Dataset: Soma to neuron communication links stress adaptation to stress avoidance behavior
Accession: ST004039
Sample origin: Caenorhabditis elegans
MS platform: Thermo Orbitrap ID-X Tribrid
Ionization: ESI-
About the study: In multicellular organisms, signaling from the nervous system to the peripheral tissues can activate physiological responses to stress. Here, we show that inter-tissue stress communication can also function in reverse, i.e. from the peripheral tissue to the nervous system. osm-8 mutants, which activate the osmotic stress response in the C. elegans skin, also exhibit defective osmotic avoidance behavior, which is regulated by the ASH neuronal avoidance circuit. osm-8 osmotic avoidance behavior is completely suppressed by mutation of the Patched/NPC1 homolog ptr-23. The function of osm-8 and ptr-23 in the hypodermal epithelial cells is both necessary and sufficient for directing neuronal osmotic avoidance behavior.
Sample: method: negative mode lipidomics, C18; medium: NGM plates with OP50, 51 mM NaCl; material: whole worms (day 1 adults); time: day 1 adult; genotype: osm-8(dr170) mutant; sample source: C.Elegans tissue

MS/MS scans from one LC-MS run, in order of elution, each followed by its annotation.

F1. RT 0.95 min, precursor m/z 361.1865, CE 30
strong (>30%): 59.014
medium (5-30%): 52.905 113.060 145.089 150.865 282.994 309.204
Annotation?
Composition C17H29O8-; not identified further.

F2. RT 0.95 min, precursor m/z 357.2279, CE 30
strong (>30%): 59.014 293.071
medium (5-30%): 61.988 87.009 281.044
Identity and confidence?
Composition C19H33O6-; not identified further.

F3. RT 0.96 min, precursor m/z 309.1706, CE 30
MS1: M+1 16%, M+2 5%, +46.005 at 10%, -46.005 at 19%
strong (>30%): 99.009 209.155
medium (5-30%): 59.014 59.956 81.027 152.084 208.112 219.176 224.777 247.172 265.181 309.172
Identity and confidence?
Composition C17H25O5-; not identified further.

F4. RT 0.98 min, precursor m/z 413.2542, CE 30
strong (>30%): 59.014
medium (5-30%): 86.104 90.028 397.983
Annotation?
Composition C22H37O7-; not identified further.

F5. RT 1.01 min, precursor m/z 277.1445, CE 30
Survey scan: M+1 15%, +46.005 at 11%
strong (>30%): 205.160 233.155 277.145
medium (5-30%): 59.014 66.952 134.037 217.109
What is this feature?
Likely formula C16H22O4 ([M-H]-, ion C16H21O4-).
Possible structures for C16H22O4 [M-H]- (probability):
0.12 CC1(C)CCCC2(C)C3C(=CCC12)C(=O)OC3OC=O
0.03 Octyl hydrogen phthalate, CCCCCCCCOC(=O)c1ccccc1C(=O)O
0.03 CC1=C(C(=O)C(=O)O)C(C)(C=O)CC2CC(C)(C)CC12
0.82 none of these

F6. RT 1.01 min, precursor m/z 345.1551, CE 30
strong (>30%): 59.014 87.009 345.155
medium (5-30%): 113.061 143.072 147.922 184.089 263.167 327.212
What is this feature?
Composition C16H25O8-; not identified further.

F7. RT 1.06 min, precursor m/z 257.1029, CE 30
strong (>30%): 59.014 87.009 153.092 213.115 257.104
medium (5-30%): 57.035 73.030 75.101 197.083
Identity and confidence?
Composition C12H17O6-; not identified further.

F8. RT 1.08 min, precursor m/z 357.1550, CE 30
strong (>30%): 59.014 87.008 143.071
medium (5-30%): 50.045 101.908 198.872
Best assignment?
Composition C17H25O8-; not identified further.

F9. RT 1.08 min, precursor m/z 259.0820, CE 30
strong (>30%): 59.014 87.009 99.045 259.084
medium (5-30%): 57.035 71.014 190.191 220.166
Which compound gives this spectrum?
Composition C11H15O7-; not identified further.

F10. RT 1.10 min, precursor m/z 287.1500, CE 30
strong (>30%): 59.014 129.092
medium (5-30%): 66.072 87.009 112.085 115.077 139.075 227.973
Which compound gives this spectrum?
Composition C14H23O6-; not identified further.

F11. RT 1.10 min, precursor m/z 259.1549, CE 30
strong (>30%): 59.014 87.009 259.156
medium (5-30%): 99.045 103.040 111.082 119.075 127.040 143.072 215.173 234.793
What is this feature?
Composition C13H23O5-; not identified further.

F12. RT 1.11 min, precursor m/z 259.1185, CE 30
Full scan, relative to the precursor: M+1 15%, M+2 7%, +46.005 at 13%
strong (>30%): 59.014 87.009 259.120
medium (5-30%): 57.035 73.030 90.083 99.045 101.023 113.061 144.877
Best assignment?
Composition C12H19O6-; not identified further.
